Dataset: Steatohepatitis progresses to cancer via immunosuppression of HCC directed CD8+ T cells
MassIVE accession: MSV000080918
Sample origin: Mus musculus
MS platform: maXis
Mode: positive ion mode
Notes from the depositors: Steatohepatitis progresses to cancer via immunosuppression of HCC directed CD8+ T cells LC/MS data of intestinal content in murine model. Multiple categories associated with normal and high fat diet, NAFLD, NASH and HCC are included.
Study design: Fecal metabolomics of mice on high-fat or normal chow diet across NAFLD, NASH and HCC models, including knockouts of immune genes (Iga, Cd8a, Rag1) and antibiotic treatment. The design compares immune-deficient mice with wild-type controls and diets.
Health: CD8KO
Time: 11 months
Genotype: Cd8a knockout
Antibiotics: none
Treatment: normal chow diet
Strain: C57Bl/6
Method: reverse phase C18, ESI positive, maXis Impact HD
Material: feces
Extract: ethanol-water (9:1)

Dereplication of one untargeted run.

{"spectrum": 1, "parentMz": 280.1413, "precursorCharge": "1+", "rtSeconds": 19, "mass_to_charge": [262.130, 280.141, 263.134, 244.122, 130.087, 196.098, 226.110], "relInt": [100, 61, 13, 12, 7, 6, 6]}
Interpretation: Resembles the [M+H]+ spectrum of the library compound (CC(CO)NC(C=O)C(O)C(O)C(O)CO, m/z 238.1285); the precursor differs by +C2H2O. That gives C11H21NO7 ([M+H]+). The formula is firmer than the structure.
Peaks: 130.087 C6H12NO2+; 196.098 C10H14NO3+ (CH8O4 lost); 226.110 C11H16NO4+ (3 H2O lost); 244.122 C11H18NO5+ (2 H2O lost); 262.130 C11H20NO6+ (H2O lost); 280.141 C11H22NO7+ (precursor)

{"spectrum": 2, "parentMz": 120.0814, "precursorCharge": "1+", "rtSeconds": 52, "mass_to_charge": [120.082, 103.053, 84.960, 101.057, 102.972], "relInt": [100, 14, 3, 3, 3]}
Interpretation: Ion formula C8H10N+; adduct and structure open. Confidence 0.90.
Peaks: 103.053 C8H7+ (NH3 lost); 120.082 C8H10N+ (precursor)

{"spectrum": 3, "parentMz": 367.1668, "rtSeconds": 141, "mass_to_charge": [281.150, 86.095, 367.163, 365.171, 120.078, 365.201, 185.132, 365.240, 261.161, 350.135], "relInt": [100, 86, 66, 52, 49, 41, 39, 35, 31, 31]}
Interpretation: Unassigned.

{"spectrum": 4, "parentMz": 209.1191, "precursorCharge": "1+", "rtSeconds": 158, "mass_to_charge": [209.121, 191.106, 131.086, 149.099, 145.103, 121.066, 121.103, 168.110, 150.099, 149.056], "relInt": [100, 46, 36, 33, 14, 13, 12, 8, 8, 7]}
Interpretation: Ion formula C12H17O3+; adduct and structure open. Confidence 0.97.
Peaks: 121.066 C8H9O+ (C4H8O2 lost); 121.103 C9H13+ (C3H4O3 lost); 131.086 C10H11+ (C2H6O3 lost); 145.103 C11H13+ (CH2O2 + H2O lost); 191.106 C12H15O2+ (H2O lost)

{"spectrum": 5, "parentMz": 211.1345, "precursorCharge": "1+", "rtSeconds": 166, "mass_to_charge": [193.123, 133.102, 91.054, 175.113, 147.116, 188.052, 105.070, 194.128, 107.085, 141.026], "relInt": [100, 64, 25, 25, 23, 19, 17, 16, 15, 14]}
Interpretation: Ion formula C12H19O3+; adduct and structure open. Confidence 1.00.
Peaks: 91.054 C7H7+; 105.070 C8H9+; 107.085 C8H11+; 133.102 C10H13+ (C2H6O3 lost); 147.116 C11H15+ (CH2O2 + H2O lost); 175.113 C12H15O+ (2 H2O lost); 193.123 C12H17O2+ (H2O lost)
Possible structures for C12H18O3 [M+H]+ (probability): Jasmonic acid, CCC=CCC1C(=O)CCC1CC(=O)O: 0.07; Botryosphaerinone, CCC=CCC1CC(=O)CC1CC(=O)O: 0.04; 3-[(E)-oct-1-enyl]oxolane-2,5-dione, CCCCCCC=CC1CC(=O)OC1=O: 0.03; something else: 0.86

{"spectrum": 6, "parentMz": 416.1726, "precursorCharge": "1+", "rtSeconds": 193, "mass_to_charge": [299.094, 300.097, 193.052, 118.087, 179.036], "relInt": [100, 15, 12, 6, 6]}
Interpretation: Ion formula C22H26NO7+; adduct and structure open. Confidence 0.90.
Peaks: 118.087 C5H12NO2+; 179.036 C9H7O4+; 193.052 C10H9O4+; 299.094 C17H15O5+

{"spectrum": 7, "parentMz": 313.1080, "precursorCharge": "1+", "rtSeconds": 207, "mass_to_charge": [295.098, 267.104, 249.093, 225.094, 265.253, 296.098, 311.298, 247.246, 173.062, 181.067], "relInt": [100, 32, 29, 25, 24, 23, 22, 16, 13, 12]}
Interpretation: Likely formula C18H16O5 ([M+H]+, ion C18H17O5+). Confidence 0.81.
Peaks: 173.062 C11H9O2+; 181.067 C13H9O+; 225.094 C15H13O2+ (C3H4O3 lost); 249.093 C17H13O2+ (CH2O2 + H2O lost); 267.104 C17H15O3+ (CH2O2 lost); 295.098 C18H15O4+ (H2O lost)

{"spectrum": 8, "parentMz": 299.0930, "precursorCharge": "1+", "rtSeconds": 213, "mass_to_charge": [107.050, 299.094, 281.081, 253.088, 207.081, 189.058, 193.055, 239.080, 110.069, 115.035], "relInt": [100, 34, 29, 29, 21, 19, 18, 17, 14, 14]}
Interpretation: Ion formula C17H15O5+; adduct and structure open. Confidence 0.90.
Peaks: 107.050 C7H7O+; 207.081 C15H11O+ (C2H4O4 lost); 253.088 C16H13O3+ (CH2O2 lost); 281.081 C17H13O4+ (H2O lost); 299.094 C17H15O5+ (precursor)

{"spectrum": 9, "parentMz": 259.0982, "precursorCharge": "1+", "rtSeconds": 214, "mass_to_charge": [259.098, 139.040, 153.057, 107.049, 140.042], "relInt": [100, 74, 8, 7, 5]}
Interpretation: Ion formula C15H15O4+; adduct and structure open. Confidence 1.00.
Peaks: 107.049 C7H7O+; 139.040 C7H7O3+; 153.057 C8H9O3+; 259.098 C15H15O4+ (precursor)

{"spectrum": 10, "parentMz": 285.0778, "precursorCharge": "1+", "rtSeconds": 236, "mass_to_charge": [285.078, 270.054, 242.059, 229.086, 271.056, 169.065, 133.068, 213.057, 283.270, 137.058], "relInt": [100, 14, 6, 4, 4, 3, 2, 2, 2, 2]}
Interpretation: Ion formula C16H13O5+; adduct and structure open. Confidence 0.99.
Peaks: 169.065 C12H9O+; 213.057 C13H9O3+ (C3H4O2 lost); 229.086 C14H13O3+ (C2O2 lost); 285.078 C16H13O5+ (precursor)
Possible structures for C16H12O5 [M+H]+ (probability): biochanin A, COc1ccc(-c2coc3cc(O)cc(O)c3c2=O)cc1: 0.06; Glycitein, COc1cc2c(=O)c(-c3ccc(O)cc3)coc2cc1O: 0.06; Physcion, COc1cc(O)c2c(c1)C(=O)c1cc(C)cc(O)c1C2=O: 0.04; something else: 0.84

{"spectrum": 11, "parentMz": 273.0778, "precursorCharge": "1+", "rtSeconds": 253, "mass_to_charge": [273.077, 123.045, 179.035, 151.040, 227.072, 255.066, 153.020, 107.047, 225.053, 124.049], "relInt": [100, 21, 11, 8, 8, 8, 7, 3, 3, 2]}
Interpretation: Ion formula C15H13O5+; adduct and structure open. Class: Isoflavonoids. Confidence 1.00.
Peaks: 123.045 C7H7O2+; 151.040 C8H7O3+; 153.020 C7H5O4+; 179.035 C9H7O4+ (C6H6O lost); 225.053 C14H9O3+ (CH4O2 lost); 227.072 C14H11O3+ (CH2O2 lost); 255.066 C15H11O4+ (H2O lost); 273.077 C15H13O5+ (precursor)

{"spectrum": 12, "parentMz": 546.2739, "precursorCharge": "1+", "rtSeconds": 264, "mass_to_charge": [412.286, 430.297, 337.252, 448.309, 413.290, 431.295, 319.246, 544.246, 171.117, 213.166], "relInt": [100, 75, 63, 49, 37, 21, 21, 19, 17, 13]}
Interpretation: Likely formula C26H43NO9S ([M+H]+, ion C26H44NO9S+). Class: Steroids and steroid derivatives. Confidence 0.93.
Peaks: 171.117 C13H15+; 213.166 C16H21+; 337.252 C24H33O+; 430.297 C23H44NO4S+; 448.309 C26H42NO5+ (H2O4S lost)

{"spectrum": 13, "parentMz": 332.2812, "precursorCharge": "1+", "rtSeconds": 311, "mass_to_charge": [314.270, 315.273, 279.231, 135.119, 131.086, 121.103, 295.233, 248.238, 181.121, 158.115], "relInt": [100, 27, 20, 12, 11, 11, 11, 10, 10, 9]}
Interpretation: Ion formula probably C18H38NO4+. Confidence 0.82.
Peaks: 121.103 C9H13+; 131.086 C10H11+; 135.119 C10H15+; 248.238 C17H30N+ (CH8O4 lost); 279.231 C18H31O2+ (2 H2O + NH3 lost); 314.270 C18H36NO3+ (H2O lost)

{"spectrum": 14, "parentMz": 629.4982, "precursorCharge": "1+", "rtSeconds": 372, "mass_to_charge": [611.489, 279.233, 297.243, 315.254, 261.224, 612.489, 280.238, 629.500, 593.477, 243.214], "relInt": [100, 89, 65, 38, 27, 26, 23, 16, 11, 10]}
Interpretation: Ion formula C36H69O8+; adduct and structure open. Confidence 0.93.
Peaks: 243.214 C18H27+; 261.224 C18H29O+; 279.233 C18H31O2+; 297.243 C18H33O3+; 315.254 C18H35O4+; 593.477 C36H65O6+ (2 H2O lost); 611.489 C36H67O7+ (H2O lost); 629.500 C36H69O8+ (precursor)

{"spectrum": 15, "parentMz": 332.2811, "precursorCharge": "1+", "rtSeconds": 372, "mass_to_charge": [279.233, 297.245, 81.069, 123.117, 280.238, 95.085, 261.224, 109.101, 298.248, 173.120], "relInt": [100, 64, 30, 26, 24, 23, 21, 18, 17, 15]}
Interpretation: Likely formula C18H34O4 ([M+NH4]+, ion C18H38NO4+). Confidence 0.96.
Peaks: 81.069 C6H9+; 95.085 C7H11+; 109.101 C8H13+; 123.117 C9H15+; 173.120 C9H17O3+; 261.224 C18H29O+ (H9NO3 lost); 279.233 C18H31O2+ (2 H2O + NH3 lost); 297.245 C18H33O3+ (H2O + NH3 lost)

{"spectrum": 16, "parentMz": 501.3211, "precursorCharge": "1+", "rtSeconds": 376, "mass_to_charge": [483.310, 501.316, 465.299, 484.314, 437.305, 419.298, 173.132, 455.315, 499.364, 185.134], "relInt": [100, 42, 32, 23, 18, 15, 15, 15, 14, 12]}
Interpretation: Ion formula C30H45O6+; adduct and structure open. Confidence 1.00.
Peaks: 173.132 C13H17+; 185.134 C14H17+; 419.298 C29H39O2+ (CH6O4 lost); 437.305 C29H41O3+ (CH2O2 + H2O lost); 455.315 C29H43O4+ (CH2O2 lost); 465.299 C30H41O4+ (2 H2O lost); 483.310 C30H43O5+ (H2O lost)

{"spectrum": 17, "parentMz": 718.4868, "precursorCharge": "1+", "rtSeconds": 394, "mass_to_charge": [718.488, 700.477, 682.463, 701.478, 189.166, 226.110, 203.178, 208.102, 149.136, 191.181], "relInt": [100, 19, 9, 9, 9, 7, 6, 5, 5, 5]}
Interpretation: Best formula C41H60FN7O3 as [M+H]+; not identified further.
Peaks: 149.136 C8H18FO+; 203.178 C10H23N2O2+; 682.463 C41H57FN7O+ (2 H2O lost); 700.477 C41H59FN7O2+ (H2O lost); 718.488 C41H61FN7O3+ (precursor)

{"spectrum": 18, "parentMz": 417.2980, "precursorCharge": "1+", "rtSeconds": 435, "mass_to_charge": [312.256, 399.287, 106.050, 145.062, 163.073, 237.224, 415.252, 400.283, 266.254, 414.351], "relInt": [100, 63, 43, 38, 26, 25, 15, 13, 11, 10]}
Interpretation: Likely formula C21H40N2O6 ([M+H]+, ion C21H41N2O6+). Class: Carboxylic acids and derivatives. Confidence 0.93.
Peaks: 106.050 C3H8NO3+; 145.062 C5H9N2O3+; 163.073 C5H11N2O4+; 237.224 C16H29O+; 312.256 C18H34NO3+; 399.287 C21H39N2O5+ (H2O lost)
Possible structures for C21H40N2O6 [M+H]+ (probability): CCCCCCCCCCCCCC(O)CC(=O)NCC(=O)NC(CO)C(=O)O (in silico): 0.20; CC(C)CCCCCCCCCCC(O)CC(=O)NCC(=O)NC(CO)C(=O)O (in silico): 0.04; something else: 0.76

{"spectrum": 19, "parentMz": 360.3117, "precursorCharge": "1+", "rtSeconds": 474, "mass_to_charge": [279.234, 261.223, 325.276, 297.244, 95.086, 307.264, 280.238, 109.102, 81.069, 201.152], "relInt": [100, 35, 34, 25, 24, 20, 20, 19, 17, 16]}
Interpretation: Likely formula C20H38O4 ([M+NH4]+, ion C20H42NO4+). Class: Fatty Acyls. Confidence 0.92.
Peaks: 81.069 C6H9+; 95.086 C7H11+; 109.102 C8H13+; 201.152 C11H21O3+; 261.223 C18H29O+ (C2H13NO3 lost); 279.234 C18H31O2+ (C2H11NO2 lost); 297.244 C18H33O3+ (C2H9NO lost); 307.264 C20H35O2+ (2 H2O + NH3 lost); 325.276 C20H37O3+ (H2O + NH3 lost)

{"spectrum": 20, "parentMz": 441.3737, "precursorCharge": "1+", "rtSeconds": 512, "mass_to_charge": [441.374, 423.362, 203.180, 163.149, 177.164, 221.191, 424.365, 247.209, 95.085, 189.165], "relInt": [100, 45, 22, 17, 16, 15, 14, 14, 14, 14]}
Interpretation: Ion formula C30H49O2+; adduct and structure open. Confidence 1.00.
Peaks: 95.085 C7H11+; 163.149 C12H19+; 177.164 C13H21+; 189.165 C14H21+; 203.180 C15H23+; 221.191 C15H25O+; 247.209 C17H27O+; 423.362 C30H47O+ (H2O lost); 441.374 C30H49O2+ (precursor)
